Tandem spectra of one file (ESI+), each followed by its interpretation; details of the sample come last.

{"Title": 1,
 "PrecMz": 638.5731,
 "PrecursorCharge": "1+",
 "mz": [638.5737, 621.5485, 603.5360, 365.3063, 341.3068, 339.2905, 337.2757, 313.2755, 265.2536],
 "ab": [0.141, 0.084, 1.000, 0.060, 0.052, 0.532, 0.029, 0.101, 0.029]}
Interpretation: [M+NH4]+ of DG 18:1_18:1, C39H72O5 (rule-based lipid annotation). Retention time: 8.2 min.
Peak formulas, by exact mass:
m/z 313.2755 C19H37O3+
m/z 339.2905 C21H39O3+
m/z 341.3068 C21H41O3+
m/z 365.3063 C23H41O3+
m/z 603.5360 C39H71O4+ (H2O + NH3 lost)
m/z 621.5485 C39H73O5+ (NH3 lost)
m/z 638.5737 C39H76NO5+ precursor

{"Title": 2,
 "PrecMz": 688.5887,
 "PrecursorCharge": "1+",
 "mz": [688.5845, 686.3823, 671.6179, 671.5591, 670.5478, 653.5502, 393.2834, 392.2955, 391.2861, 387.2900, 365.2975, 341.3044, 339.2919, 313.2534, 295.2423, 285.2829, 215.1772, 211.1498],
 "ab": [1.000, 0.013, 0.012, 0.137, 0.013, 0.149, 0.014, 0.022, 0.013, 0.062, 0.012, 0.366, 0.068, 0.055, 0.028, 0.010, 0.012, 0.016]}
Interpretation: DG 18:0_22:5, C43H74O5, [M+NH4]+; diacylglycerol by its class-specific fragments. Double-bond positions are not determined. Retention time: 8.3 min.
Peak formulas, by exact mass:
m/z 295.2423 C22H31+
m/z 313.2534 C22H33O+
m/z 339.2919 C24H37N+•
m/z 341.3044 C21H41O3+
m/z 387.2900 C25H39O3+
m/z 653.5502 C43H73O4+ (H2O + NH3 lost)
m/z 671.5591 C43H75O5+ (NH3 lost)
m/z 688.5845 C43H78NO5+ precursor

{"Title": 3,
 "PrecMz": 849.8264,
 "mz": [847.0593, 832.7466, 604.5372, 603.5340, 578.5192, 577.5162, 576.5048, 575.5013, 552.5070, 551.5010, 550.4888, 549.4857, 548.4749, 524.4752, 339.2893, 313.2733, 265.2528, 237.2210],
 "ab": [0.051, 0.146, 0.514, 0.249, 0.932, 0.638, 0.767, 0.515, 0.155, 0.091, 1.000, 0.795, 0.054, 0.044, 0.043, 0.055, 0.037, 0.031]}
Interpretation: Not annotated. Retention time: 10.4 min.

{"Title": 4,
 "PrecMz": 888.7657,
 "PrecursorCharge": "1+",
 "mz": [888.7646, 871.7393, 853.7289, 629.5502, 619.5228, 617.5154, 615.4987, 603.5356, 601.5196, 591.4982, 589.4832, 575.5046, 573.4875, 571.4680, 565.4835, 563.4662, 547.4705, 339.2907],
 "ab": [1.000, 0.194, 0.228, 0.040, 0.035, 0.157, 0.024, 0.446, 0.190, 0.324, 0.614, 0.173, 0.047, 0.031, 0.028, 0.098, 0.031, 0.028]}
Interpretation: Likely formula C55H98O7 ([M+NH4]+, ion C55H102NO7+). Class: Glycerolipids. Retention time: 9.3 min.
Peak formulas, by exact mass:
m/z 339.2907 C21H39O3+
m/z 547.4705 C35H63O4+
m/z 563.4662 C35H63O5+
m/z 565.4835 C35H65O5+
m/z 573.4875 C37H65O4+
m/z 575.5046 C37H67O4+
m/z 589.4832 C37H65O5+
m/z 591.4982 C37H67O5+
m/z 601.5196 C39H69O4+
m/z 603.5356 C39H71O4+
m/z 617.5154 C39H69O5+
m/z 629.5502 C41H73O4+
m/z 853.7289 C55H97O6+ (H2O + NH3 lost)
m/z 871.7393 C55H99O7+ (NH3 lost)
m/z 888.7646 C55H102NO7+ precursor

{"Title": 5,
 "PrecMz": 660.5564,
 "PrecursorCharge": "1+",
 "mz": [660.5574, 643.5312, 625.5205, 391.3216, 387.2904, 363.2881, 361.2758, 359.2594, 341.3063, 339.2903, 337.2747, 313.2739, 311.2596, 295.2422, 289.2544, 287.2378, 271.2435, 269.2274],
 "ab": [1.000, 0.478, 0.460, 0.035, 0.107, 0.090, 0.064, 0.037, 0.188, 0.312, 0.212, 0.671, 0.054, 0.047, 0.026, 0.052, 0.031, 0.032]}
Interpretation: diacylglycerol; DG 38:5; C41H70O5; [M+NH4]+. Retention time: 7.7 min.
Peak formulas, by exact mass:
m/z 269.2274 C20H29+
m/z 271.2435 C20H31+
m/z 287.2378 C20H31O+
m/z 295.2422 C22H31+
m/z 311.2596 C19H35O3+
m/z 313.2739 C19H37O3+
m/z 337.2747 C21H37O3+
m/z 339.2903 C21H39O3+
m/z 341.3063 C21H41O3+
m/z 359.2594 C23H35O3+
m/z 363.2881 C23H39O3+
m/z 387.2904 C25H39O3+
m/z 391.3216 C25H43O3+
m/z 625.5205 C41H69O4+ (H2O + NH3 lost)
m/z 643.5312 C41H71O5+ (NH3 lost)
m/z 660.5574 C41H74NO5+ precursor

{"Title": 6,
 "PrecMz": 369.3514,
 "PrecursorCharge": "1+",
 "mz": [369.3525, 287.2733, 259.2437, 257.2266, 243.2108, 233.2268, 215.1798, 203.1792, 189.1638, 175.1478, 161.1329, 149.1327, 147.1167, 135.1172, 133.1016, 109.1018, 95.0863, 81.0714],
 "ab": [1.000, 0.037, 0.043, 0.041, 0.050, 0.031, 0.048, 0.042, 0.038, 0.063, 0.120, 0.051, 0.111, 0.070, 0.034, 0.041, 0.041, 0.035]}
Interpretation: The ion is C27H45+. Class: Steroids and steroid derivatives. Retention time: 11.9 min.
Peak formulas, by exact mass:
m/z 95.0863 C7H11+
m/z 109.1018 C8H13+
m/z 133.1016 C10H13+
m/z 135.1172 C10H15+
m/z 147.1167 C11H15+
m/z 149.1327 C11H17+
m/z 161.1329 C12H17+
m/z 175.1478 C13H19+
m/z 189.1638 C14H21+
m/z 203.1792 C15H23+
m/z 215.1798 C16H23+
m/z 233.2268 C17H29+
m/z 243.2108 C18H27+
m/z 257.2266 C19H29+
m/z 287.2733 C21H35+ (C6H10 lost)
m/z 369.3525 C27H45+ precursor

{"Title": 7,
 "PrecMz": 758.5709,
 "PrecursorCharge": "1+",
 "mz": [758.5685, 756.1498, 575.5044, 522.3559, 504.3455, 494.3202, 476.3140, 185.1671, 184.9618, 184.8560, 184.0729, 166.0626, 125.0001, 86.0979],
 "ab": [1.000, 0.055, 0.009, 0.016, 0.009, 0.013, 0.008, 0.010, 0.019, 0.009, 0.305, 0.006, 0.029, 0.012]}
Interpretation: PC 34:2, C42H80NO8P, [M+H]+; phosphatidylcholine by its class-specific fragments. Retention time: 6.1 min.
Peak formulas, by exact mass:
m/z 125.0001 C2H6O4P+
m/z 184.0729 C5H15NO4P+
m/z 522.3559 C26H53NO7P+
m/z 758.5685 C42H81NO8P+ precursor

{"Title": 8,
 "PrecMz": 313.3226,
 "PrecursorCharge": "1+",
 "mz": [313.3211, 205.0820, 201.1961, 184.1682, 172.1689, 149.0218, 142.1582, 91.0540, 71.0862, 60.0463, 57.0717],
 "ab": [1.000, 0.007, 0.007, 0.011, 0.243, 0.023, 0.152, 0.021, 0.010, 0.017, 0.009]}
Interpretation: Likely formula C19H40N2O ([M+H]+, ion C19H41N2O+). Class: Carboxylic acids and derivatives. Retention time: 1.2 min.
Peak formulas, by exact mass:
m/z 71.0862 C5H11+
m/z 91.0540 C7H7+
m/z 142.1582 C9H20N+
m/z 172.1689 C10H22NO+
m/z 313.3211 C19H41N2O+ precursor
Candidates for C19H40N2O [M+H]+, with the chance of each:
CCCCCCCCNCCC(=O)NCCCCCCCC (in silico) 0.10
none of these 0.90

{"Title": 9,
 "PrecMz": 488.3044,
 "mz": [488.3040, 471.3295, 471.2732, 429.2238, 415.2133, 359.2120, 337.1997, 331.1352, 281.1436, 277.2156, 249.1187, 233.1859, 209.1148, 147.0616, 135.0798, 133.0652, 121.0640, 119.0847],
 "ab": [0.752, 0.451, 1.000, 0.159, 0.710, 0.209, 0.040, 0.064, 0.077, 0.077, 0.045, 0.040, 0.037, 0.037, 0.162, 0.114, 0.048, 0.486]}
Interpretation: Unknown. Retention time: 1.3 min.

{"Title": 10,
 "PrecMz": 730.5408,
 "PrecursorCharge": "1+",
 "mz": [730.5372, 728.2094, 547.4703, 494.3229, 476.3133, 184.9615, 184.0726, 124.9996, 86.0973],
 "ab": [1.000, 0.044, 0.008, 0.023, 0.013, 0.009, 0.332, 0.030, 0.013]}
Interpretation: phosphatidylcholine; PC 32:2; C40H76NO8P; [M+H]+. Retention time: 5.5 min.
Peak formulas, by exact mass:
m/z 124.9996 C2H6O4P+
m/z 184.0726 C5H15NO4P+
m/z 494.3229 C24H49NO7P+
m/z 730.5372 C40H77NO8P+ precursor

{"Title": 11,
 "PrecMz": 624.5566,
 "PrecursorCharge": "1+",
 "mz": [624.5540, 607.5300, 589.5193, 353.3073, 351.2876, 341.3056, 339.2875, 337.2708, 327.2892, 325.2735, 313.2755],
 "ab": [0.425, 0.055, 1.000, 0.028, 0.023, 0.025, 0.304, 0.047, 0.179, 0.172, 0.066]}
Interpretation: Fragments are those of a diacylglycerol. Mass fits DG 35:2, C38H70O5, as [M+NH4]+. Retention time: 7.9 min.
Peak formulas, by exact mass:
m/z 313.2755 C19H37O3+
m/z 325.2735 C20H37O3+
m/z 327.2892 C20H39O3+
m/z 339.2875 C21H39O3+
m/z 589.5193 C38H69O4+ (H2O + NH3 lost)
m/z 607.5300 C38H71O5+ (NH3 lost)
m/z 624.5540 C38H74NO5+ precursor

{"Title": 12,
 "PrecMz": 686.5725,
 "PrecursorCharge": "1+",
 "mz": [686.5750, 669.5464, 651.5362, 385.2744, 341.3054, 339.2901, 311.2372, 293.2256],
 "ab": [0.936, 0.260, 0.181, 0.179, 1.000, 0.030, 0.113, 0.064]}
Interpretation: Level 3: DG 18:0_22:6 | C43H72O5 | [M+NH4]+. Retention time: 8.0 min.
Peak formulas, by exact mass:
m/z 293.2256 C22H29+
m/z 311.2372 C22H31O+
m/z 341.3054 C21H41O3+
m/z 385.2744 C25H37O3+
m/z 651.5362 C43H71O4+ (H2O + NH3 lost)
m/z 669.5464 C43H73O5+ (NH3 lost)
m/z 686.5750 C43H76NO5+ precursor

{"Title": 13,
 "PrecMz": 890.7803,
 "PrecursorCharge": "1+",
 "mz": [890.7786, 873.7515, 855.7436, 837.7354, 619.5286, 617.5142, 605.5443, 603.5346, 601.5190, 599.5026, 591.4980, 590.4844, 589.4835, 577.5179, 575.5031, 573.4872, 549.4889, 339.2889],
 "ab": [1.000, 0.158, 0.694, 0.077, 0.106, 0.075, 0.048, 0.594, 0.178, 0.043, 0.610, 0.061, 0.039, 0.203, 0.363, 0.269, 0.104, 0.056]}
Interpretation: Ion formula probably C55H104NO7+. Retention time: 9.4 min.
Peak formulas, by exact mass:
m/z 339.2889 C21H39O3+
m/z 549.4889 C35H65O4+
m/z 573.4872 C37H65O4+
m/z 575.5031 C37H67O4+
m/z 577.5179 C37H69O4+
m/z 589.4835 C37H65O5+
m/z 591.4980 C37H67O5+
m/z 601.5190 C39H69O4+
m/z 603.5346 C39H71O4+
m/z 617.5142 C39H69O5+
m/z 619.5286 C39H71O5+
m/z 837.7354 C55H97O5+ (2 H2O + NH3 lost)
m/z 855.7436 C55H99O6+ (H2O + NH3 lost)
m/z 873.7515 C55H101O7+ (NH3 lost)
m/z 890.7786 C55H104NO7+ precursor

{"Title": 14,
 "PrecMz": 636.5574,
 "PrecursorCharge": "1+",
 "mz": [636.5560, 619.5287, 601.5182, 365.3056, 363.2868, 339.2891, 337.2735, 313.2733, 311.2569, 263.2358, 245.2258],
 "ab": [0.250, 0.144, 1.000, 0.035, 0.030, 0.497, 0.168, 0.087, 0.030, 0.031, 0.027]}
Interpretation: DG 18:1_18:2, C39H70O5, [M+NH4]+; diacylglycerol by its class-specific fragments. Chain lengths come from the fragments; sn-positions and double-bond positions are open. Retention time: 7.8 min.
Peak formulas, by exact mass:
m/z 313.2733 C19H37O3+
m/z 337.2735 C21H37O3+
m/z 339.2891 C21H39O3+
m/z 601.5182 C39H69O4+ (H2O + NH3 lost)
m/z 619.5287 C39H71O5+ (NH3 lost)
m/z 636.5560 C39H74NO5+ precursor

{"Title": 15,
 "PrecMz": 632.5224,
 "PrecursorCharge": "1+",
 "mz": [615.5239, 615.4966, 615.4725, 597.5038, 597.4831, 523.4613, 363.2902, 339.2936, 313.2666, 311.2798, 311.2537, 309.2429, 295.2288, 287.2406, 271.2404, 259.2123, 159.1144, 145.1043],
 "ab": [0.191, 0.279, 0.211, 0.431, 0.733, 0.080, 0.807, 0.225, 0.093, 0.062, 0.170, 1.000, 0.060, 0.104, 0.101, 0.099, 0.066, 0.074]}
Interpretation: Level 4: C39H70NO5+. Retention time: 7.4 min.
Peak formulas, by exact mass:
m/z 309.2429 C19H33O3+
m/z 339.2936 C24H37N+•
m/z 363.2902 C23H39O3+
m/z 615.4966 C39H67O5+ (NH3 lost)
m/z 615.5239 C39H69NO4+•

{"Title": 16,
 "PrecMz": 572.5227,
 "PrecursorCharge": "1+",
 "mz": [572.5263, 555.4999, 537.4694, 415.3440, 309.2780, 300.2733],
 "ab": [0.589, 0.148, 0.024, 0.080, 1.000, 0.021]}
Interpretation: Likely formula C34H66O5 ([M+NH4]+, ion C34H70NO5+). Class: Fatty Acyls. Retention time: 7.3 min.
Peak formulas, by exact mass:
m/z 309.2780 C20H37O2+
m/z 415.3440 C24H47O5+
m/z 555.4999 C34H67O5+ (NH3 lost)
m/z 572.5263 C34H70NO5+ precursor
Candidates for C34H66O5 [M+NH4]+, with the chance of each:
CCCCCCCCC=CCCCCCCCC(=O)OCCOCCOCCOCCCCCCCCCC (in silico) 0.20
none of these 0.80

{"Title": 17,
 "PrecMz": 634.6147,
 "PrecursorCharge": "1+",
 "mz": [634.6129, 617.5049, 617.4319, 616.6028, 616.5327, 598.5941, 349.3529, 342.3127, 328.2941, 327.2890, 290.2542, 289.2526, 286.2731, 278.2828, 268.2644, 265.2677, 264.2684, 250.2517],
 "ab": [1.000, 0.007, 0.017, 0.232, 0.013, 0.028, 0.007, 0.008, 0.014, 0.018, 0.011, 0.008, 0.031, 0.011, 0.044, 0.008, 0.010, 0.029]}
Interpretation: C41H80NO3+ fits the precursor and fragments; [M+H]+ of C41H79NO3. Structure not assigned. Retention time: 8.1 min.
Peak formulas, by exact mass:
m/z 250.2517 C17H32N+
m/z 264.2684 C18H34N+
m/z 268.2644 C17H34NO+
m/z 278.2828 C19H36N+
m/z 286.2731 C17H36NO2+
m/z 327.2890 C20H39O3+
m/z 598.5941 C41H76NO+ (2 H2O lost)
m/z 616.6028 C41H78NO2+ (H2O lost)
m/z 634.6129 C41H80NO3+ precursor

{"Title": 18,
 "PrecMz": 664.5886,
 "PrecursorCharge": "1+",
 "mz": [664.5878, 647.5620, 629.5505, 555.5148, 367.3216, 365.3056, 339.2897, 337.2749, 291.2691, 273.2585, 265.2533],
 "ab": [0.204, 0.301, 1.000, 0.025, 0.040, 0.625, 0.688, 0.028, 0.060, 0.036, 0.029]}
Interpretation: [M+NH4]+ of DG 18:1_20:2, C41H74O5 (rule-based lipid annotation). Retention time: 8.2 min.
Peak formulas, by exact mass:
m/z 291.2691 C20H35O+
m/z 339.2897 C21H39O3+
m/z 365.3056 C23H41O3+
m/z 367.3216 C23H43O3+
m/z 629.5505 C41H73O4+ (H2O + NH3 lost)
m/z 647.5620 C41H75O5+ (NH3 lost)
m/z 664.5878 C41H78NO5+ precursor

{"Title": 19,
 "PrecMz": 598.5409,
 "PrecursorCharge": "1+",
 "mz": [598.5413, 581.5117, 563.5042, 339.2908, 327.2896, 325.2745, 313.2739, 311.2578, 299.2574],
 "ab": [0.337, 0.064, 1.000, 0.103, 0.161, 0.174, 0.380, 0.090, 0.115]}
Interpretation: Level 3: DG 33:1 | C36H68O5 | [M+NH4]+. Retention time: 7.8 min.
Peak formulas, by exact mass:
m/z 299.2574 C18H35O3+
m/z 311.2578 C19H35O3+
m/z 313.2739 C19H37O3+
m/z 325.2745 C20H37O3+
m/z 327.2896 C20H39O3+
m/z 339.2908 C21H39O3+
m/z 563.5042 C36H67O4+ (H2O + NH3 lost)
m/z 581.5117 C36H69O5+ (NH3 lost)
m/z 598.5413 C36H72NO5+ precursor

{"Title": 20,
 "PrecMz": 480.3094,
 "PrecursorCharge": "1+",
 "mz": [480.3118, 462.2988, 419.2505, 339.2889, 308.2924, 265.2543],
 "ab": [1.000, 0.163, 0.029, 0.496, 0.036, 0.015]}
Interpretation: LPE 18:1, C23H46NO7P, [M+H]+; lysophosphatidylethanolamine by its class-specific fragments. Retention time: 1.9 min.
Peak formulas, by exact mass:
m/z 339.2889 C21H39O3+
m/z 462.2988 C23H45NO6P+ (H2O lost)
m/z 480.3118 C23H47NO7P+ precursor

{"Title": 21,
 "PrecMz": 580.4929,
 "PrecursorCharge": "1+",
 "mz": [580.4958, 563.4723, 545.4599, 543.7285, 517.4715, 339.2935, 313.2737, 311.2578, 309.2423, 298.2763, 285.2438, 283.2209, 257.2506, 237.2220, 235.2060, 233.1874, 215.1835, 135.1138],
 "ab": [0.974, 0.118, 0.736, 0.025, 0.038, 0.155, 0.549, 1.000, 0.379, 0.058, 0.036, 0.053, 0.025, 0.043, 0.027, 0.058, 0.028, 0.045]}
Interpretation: DG 32:3, C35H62O5, [M+NH4]+; diacylglycerol by its class-specific fragments. Only the total of carbons and double bonds is known. Retention time: 6.9 min.
Peak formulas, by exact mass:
m/z 237.2220 C16H29O+
m/z 309.2423 C19H33O3+
m/z 311.2578 C19H35O3+
m/z 313.2737 C19H37O3+
m/z 580.4958 C35H66NO5+ precursor

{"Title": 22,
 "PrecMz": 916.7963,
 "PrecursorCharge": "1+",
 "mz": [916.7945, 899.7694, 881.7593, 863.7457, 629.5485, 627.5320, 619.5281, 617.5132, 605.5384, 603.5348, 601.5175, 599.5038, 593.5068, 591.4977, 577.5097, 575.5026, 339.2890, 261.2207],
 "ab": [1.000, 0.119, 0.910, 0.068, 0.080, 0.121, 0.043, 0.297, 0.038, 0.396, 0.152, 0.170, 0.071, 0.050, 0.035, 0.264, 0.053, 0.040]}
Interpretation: Likely formula C57H102O7 ([M+NH4]+, ion C57H106NO7+). Class: Glycerolipids. Retention time: 9.5 min.
Peak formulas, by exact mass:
m/z 261.2207 C18H29O+
m/z 339.2890 C21H39O3+
m/z 575.5026 C37H67O4+
m/z 591.4977 C37H67O5+
m/z 599.5038 C39H67O4+
m/z 601.5175 C39H69O4+
m/z 603.5348 C39H71O4+
m/z 617.5132 C39H69O5+
m/z 619.5281 C39H71O5+
m/z 627.5320 C41H71O4+
m/z 629.5485 C41H73O4+
m/z 863.7457 C57H99O5+ (2 H2O + NH3 lost)
m/z 881.7593 C57H101O6+ (H2O + NH3 lost)
m/z 899.7694 C57H103O7+ (NH3 lost)
m/z 916.7945 C57H106NO7+ precursor

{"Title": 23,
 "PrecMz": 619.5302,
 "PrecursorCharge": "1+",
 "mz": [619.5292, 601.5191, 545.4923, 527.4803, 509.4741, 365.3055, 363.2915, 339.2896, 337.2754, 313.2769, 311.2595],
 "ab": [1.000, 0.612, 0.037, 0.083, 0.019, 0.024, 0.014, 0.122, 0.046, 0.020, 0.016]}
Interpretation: Likely formula C39H70O5 ([M+H]+, ion C39H71O5+). Class: Glycerolipids. Retention time: 7.7 min.
Peak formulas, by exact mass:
m/z 337.2754 C21H37O3+
m/z 339.2896 C21H39O3+
m/z 527.4803 C36H63O2+ (C3H8O3 lost)
m/z 545.4923 C36H65O3+ (C3H6O2 lost)
m/z 601.5191 C39H69O4+ (H2O lost)
m/z 619.5292 C39H71O5+ precursor

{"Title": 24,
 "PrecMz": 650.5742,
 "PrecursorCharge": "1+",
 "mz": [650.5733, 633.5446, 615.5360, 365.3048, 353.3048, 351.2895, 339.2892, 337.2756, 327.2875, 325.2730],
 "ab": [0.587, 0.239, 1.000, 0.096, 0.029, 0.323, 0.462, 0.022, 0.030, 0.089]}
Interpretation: Level 3: DG 18:1_19:2 | C40H72O5 | [M+NH4]+. Retention time: 8.0 min.
Peak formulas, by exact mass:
m/z 325.2730 C20H37O3+
m/z 339.2892 C21H39O3+
m/z 351.2895 C22H39O3+
m/z 365.3048 C23H41O3+
m/z 615.5360 C40H71O4+ (H2O + NH3 lost)
m/z 633.5446 C40H73O5+ (NH3 lost)
m/z 650.5733 C40H76NO5+ precursor

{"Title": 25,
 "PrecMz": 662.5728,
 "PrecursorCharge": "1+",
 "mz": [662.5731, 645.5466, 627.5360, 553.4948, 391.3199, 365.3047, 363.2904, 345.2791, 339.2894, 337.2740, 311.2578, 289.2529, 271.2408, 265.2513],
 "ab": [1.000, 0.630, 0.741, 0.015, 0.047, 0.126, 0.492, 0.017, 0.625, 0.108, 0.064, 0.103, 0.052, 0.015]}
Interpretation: diacylglycerol; DG 18:1_20:3; C41H72O5; [M+NH4]+. Retention time: 7.8 min.
Peak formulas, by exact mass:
m/z 271.2408 C20H31+
m/z 289.2529 C20H33O+
m/z 311.2578 C19H35O3+
m/z 337.2740 C21H37O3+
m/z 339.2894 C21H39O3+
m/z 363.2904 C23H39O3+
m/z 365.3047 C23H41O3+
m/z 391.3199 C25H43O3+
m/z 627.5360 C41H71O4+ (H2O + NH3 lost)
m/z 645.5466 C41H73O5+ (NH3 lost)
m/z 662.5731 C41H76NO5+ precursor

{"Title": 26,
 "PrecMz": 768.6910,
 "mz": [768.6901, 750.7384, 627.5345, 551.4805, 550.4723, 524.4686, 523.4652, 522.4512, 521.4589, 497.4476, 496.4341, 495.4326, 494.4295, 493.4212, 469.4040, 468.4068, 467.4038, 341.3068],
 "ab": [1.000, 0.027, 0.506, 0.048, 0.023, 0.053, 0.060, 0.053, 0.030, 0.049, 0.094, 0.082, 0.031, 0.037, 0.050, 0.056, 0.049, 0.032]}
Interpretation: Unknown. Retention time: 9.6 min.

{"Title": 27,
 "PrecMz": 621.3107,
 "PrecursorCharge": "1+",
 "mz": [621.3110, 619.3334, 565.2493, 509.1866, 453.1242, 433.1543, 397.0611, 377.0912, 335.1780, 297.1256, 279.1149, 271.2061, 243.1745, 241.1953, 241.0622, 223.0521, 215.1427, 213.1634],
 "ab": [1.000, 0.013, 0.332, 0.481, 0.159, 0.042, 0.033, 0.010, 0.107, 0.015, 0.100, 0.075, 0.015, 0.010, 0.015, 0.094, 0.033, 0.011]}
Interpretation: Likely formula C33H50O7P2 ([M+H]+, ion C33H51O7P2+). Class: Benzene and substituted derivatives. Retention time: 4.7 min.
Peak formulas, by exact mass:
m/z 215.1427 C15H19O+
m/z 223.0521 C11H12O3P+
m/z 271.2061 C19H27O+
m/z 279.1149 C15H20O3P+
m/z 397.0611 C17H19O7P2+
m/z 433.1543 C19H31O7P2+
m/z 453.1242 C21H27O7P2+
m/z 509.1866 C25H35O7P2+
m/z 565.2493 C29H43O7P2+ (C4H8 lost)
m/z 621.3110 C33H51O7P2+ precursor
Candidates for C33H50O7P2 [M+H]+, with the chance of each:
CC(C)(C)c1ccc(OP2OCC3(CO2)COP(=O)(Oc2ccc(C(C)(C)C)cc2C(C)(C)C)OC3)c(C(C)(C)C)c1 0.30
CC(C)(C)c1ccc(OP2(=O)OCC3(CO2)COP(=O)(c2ccc(C(C)(C)C)cc2C(C)(C)C)OC3)c(C(C)(C)C)c1 (in silico) 0.04
none of these 0.66

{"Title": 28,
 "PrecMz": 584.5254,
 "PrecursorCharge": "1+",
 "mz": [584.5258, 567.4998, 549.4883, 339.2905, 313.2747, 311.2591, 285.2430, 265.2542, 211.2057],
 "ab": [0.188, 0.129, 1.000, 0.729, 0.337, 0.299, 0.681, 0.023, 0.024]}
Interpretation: diacylglycerol; DG 32:1; C35H66O5; [M+NH4]+. Retention time: 7.4 min.
Peak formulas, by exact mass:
m/z 285.2430 C17H33O3+
m/z 311.2591 C19H35O3+
m/z 313.2747 C19H37O3+
m/z 339.2905 C21H39O3+
m/z 549.4883 C35H65O4+ (H2O + NH3 lost)
m/z 567.4998 C35H67O5+ (NH3 lost)
m/z 584.5258 C35H70NO5+ precursor

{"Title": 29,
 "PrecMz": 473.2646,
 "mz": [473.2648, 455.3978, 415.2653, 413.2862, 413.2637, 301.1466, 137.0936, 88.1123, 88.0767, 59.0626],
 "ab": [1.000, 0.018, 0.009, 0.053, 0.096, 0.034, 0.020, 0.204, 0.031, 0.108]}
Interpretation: No confident match or formula. Retention time: 3.3 min.

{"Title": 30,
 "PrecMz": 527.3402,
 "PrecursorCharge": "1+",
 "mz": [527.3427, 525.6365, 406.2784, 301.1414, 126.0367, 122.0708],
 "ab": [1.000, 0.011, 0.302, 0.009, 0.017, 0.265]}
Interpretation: Likely formula C30H47N4O2S ([M]+, ion C30H47N4O2S+). Class: Diazines. Retention time: 1.5 min.
Peak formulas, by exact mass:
m/z 122.0708 C6H8N3+
m/z 126.0367 C6H8NS+
m/z 406.2784 C24H40NO2S+
m/z 527.3427 C30H47N4O2S+ precursor
Candidates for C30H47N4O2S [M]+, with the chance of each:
CCCCCC=CCC=CCCCCCCCC(=O)OCCc1sc[n+](Cc2cnc(C)nc2N)c1C (in silico) 0.13
CCCCCC=CCC=CCCCCCCCC(=O)Nc1nc(C)ncc1C[n+]1csc(CCO)c1C (in silico) 0.06
none of these 0.81

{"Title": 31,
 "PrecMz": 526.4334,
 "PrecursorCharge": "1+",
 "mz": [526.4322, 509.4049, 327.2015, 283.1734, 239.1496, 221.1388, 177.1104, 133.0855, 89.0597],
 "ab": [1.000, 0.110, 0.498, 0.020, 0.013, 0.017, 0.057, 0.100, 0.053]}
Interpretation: Likely formula C27H56O8 ([M+NH4]+, ion C27H60NO8+). Class: Organooxygen compounds. Retention time: 2.0 min.
Peak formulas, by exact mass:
m/z 327.2015 C14H31O8+
m/z 509.4049 C27H57O8+ (NH3 lost)
m/z 526.4322 C27H60NO8+ precursor

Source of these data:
Sample origin: Homo sapiens
Material: cells
Time: 24 hours
Genotype: empty vector
Strain: HuH-7_Lok
Medium: delipidated serum DMEM
Treatment: BSA-oleic acid
Dose: 200 uM
Method: positive mode QTOF
Project: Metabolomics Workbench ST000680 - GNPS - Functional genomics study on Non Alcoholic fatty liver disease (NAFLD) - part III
